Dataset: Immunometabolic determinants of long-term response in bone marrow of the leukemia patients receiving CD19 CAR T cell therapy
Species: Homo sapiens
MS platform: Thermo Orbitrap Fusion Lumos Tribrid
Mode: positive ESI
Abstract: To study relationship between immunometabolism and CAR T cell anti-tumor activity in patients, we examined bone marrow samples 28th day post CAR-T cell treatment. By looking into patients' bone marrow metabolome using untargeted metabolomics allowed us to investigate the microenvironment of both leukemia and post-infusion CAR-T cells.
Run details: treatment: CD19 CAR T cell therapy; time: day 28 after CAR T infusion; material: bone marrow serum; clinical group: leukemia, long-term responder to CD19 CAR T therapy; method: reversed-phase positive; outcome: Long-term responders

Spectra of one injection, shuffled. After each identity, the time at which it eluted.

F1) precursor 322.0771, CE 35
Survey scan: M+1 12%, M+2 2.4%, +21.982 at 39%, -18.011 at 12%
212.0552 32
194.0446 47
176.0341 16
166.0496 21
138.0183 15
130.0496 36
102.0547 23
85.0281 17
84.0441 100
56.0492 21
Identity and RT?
Ion C11H16NO10+, likely [M+H]+ of C11H15NO10; structure open. Observed at 105 s.
Ranked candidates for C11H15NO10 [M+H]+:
  0.30 O=C(O)CCC(NC(=O)CC(O)(CC(=O)O)C(=O)O)C(=O)O
  0.23 O=C(O)CCC(NC(=O)C(O)(CC(=O)O)CC(=O)O)C(=O)O
  0.05 NC(CCC(=O)O)C(=O)OC(CC(=O)O)(CC(=O)O)C(=O)O
  0.42 none of these
Peaks:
  56.0492: C3H6N+
  84.0441: C4H6NO+
  85.0281: C4H5O2+
  102.0547: C4H8NO2+
  130.0496: C5H8NO3+
  138.0183: C6H4NO3+
  166.0496: C8H8NO3+
  176.0341: C9H6NO3+
  194.0446: C9H8NO4+
  212.0552: C9H10NO5+

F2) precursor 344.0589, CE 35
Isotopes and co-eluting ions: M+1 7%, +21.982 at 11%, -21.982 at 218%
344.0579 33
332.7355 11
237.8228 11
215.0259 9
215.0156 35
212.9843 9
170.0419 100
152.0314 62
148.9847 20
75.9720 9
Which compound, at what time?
Ion C11H15NNaO10+, likely [M+Na]+ of C11H15NO10; structure open. Observed at 106 s.
Ranked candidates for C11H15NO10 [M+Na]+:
  0.16 O=C(O)CCC(NC(=O)CC(O)(CC(=O)O)C(=O)O)C(=O)O
  0.05 O=C(O)CCC(NC(=O)C(O)(CC(=O)O)CC(=O)O)C(=O)O
  0.05 NC(CCC(=O)OC(CC(=O)O)(CC(=O)O)C(=O)O)C(=O)O
  0.04 NC(CCC(=O)O)C(=O)OC(CC(=O)O)(CC(=O)O)C(=O)O
  0.70 none of these
Peaks:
  152.0314: C5H7NNaO3+
  170.0419: C5H9NNaO4+
  212.9843: C2H6NaO10+
  215.0156: C6H8NaO7+
  344.0579: C11H15NNaO10+ precursor

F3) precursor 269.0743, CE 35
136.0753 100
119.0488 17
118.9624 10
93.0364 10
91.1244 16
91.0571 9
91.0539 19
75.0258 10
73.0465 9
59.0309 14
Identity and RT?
Ion formula C9H14N2NaO6+; adduct and structure open. Another ion of the same compound would help confirm this. Observed at 89 s.
Peaks:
  91.0539: C7H7+
  119.0488: C8H7O+
  136.0753: C8H10NO+

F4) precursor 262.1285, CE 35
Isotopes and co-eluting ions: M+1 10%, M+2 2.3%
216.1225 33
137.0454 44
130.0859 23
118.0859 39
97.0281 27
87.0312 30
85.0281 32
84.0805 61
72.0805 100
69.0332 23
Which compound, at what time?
Ion formula C11H20NO6+; adduct and structure open. Observed at 90 s.
Ranked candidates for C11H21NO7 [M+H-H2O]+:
  0.15 N-(1-Deoxy-1-fructosyl)valine, CC(C)C(NCC1(O)OC(CO)C(O)C1O)C(=O)O
  0.10 CC(C)C(NCC(=O)C(O)C(O)C(O)CO)C(=O)O
  0.04 N-(1-deoxy-fructopyranos-1-yl)-valine betaine, CC(C)C(NCC1(O)OCC(O)C(O)C1O)C(=O)O
  0.71 none of these
Peaks:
  69.0332: C4H5O+
  72.0805: C4H10N+
  84.0805: C5H10N+
  85.0281: C4H5O2+
  97.0281: C5H5O2+
  118.0859: C5H12NO2+
  130.0859: C6H12NO2+
  216.1225: C10H18NO4+ (loss of CH2O2)

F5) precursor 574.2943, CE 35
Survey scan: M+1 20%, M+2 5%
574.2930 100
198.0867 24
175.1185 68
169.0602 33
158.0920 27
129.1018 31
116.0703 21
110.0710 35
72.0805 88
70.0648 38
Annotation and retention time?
Ion C22H40N9O9+, likely [M+H]+ of C22H39N9O9; structure open. Likely class: Polypeptides. Observed at 97 s.
Peaks:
  70.0648: C4H8N+
  72.0805: C4H10N+
  110.0710: C5H8N3+
  116.0703: C5H10NO2+
  129.1018: C6H13N2O+
  158.0920: C6H12N3O2+
  169.0602: C7H9N2O3+
  175.1185: C6H15N4O2+
  198.0867: C8H12N3O3+
  574.2930: C22H40N9O9+ precursor

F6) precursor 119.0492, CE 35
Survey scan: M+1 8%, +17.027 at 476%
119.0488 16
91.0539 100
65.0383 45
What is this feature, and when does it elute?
Ion formula C8H7O+; adduct and structure open. Observed at 99 s.
Peaks:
  65.0383: C5H5+ (loss of C3H2O)
  91.0539: C7H7+ (loss of CO)
  119.0488: C8H7O+ precursor

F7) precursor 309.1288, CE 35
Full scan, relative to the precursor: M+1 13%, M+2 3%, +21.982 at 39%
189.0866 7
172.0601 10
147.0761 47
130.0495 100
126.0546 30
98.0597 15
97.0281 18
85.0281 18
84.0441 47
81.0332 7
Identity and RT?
Ion C11H21N2O8+, likely [M+H]+ of C11H20N2O8; structure open. Observed at 66 s.
Ranked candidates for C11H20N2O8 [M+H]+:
  0.12 NC(=O)CCC(NCC1(O)OCC(O)C(O)C1O)C(=O)O
  0.10 NC(=O)CCC(NCC(=O)C(O)C(O)C(O)CO)C(=O)O
  0.09 NC(=O)CCC(NC(C=O)C(O)C(O)C(O)CO)C(=O)O (in silico)
  0.05 NC(=O)CCC(NC1OC(CO)C(O)C(O)C1O)C(=O)O
  0.64 none of these
Peaks:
  81.0332: C5H5O+
  84.0441: C4H6NO+
  85.0281: C4H5O2+
  97.0281: C5H5O2+
  98.0597: C5H8NO+
  126.0546: C6H8NO2+
  130.0495: C5H8NO3+
  147.0761: C5H11N2O3+
  172.0601: C7H10NO4+
  189.0866: C7H13N2O4+

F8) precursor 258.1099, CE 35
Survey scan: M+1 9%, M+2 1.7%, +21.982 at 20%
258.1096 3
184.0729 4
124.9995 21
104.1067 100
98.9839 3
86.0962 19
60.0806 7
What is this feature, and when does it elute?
Ion formula C8H21NO6P+; adduct and structure open. Observed at 64 s.
Peaks:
  60.0806: C3H10N+
  86.0962: C5H12N+
  104.1067: C5H14NO+
  124.9995: C2H6O4P+
  258.1096: C8H21NO6P+ precursor

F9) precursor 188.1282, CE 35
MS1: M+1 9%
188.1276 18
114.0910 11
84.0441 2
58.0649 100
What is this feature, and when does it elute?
Ion formula C9H18NO3+; adduct and structure open. Observed at 79 s.
Peaks:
  58.0649: C3H8N+
  114.0910: C6H12NO+ (loss of C3H6O2)
  188.1276: C9H18NO3+ precursor

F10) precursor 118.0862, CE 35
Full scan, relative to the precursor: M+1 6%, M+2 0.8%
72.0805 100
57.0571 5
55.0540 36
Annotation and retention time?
Ion formula C5H12NO2+; adduct and structure open. Observed at 86 s.
Peaks:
  55.0540: C4H7+ (loss of CH5NO2)
  72.0805: C4H10N+ (loss of CH2O2)

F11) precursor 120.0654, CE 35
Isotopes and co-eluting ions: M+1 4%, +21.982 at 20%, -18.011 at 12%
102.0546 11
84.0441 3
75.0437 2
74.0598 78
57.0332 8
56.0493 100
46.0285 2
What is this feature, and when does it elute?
Ion C4H10NO3+, likely [M+H]+ of C4H9NO3; structure open. Likely class: Carboxylic acids and derivatives. Observed at 64 s.
Peaks:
  56.0493: C3H6N+ (loss of CH2O2 + H2O)
  57.0332: C3H5O+ (loss of CH5NO2)
  74.0598: C3H8NO+ (loss of CH2O2)
  102.0546: C4H8NO2+ (loss of H2O)

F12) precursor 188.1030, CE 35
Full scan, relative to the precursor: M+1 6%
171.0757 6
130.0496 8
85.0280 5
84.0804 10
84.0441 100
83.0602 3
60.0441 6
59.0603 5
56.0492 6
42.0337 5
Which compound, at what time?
Ion C7H14N3O3+, likely [M+H]+ of C7H13N3O3; structure open. Observed at 69 s.
Ranked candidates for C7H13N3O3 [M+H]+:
  0.16 CC(=N)NC(=O)CCC(N)C(=O)O (in silico)
  0.06 5-amino-2-(1-aminoethylideneamino)-5-oxopentanoic acid, CC(N)=NC(CCC(N)=O)C(=O)O
  0.05 N-acetyl-2-aminopentanediamide, CC(=O)NC(=O)C(N)CCC(N)=O
  0.04 CC(=O)NC(CCC(=N)N)C(=O)O (in silico)
  0.69 none of these
Peaks:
  42.0337: C2H4N+
  56.0492: C3H6N+
  59.0603: C2H7N2+
  60.0441: C2H6NO+
  84.0441: C4H6NO+
  84.0804: C5H10N+
  85.0280: C4H5O2+
  130.0496: C5H8NO3+ (loss of C2H6N2)
  171.0757: C7H11N2O3+ (loss of NH3)

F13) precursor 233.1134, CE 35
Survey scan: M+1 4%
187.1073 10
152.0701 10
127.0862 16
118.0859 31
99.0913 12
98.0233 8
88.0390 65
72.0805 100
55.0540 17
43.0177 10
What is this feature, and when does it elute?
Ion C9H17N2O5+, likely [M+H]+ of C9H16N2O5; structure open. Observed at 115 s.
Ranked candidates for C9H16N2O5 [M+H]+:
  0.14 Aspartyl-Valine, CC(C)C(NC(=O)C(N)CC(=O)O)C(=O)O
  0.86 none of these
Peaks:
  43.0177: C2H3O+
  55.0540: C4H7+
  72.0805: C4H10N+
  88.0390: C3H6NO2+
  98.0233: C4H4NO2+
  99.0913: C5H11N2+
  118.0859: C5H12NO2+
  127.0862: C6H11N2O+
  152.0701: C8H10NO2+ (loss of CH7NO3)
  187.1073: C8H15N2O3+ (loss of CH2O2)
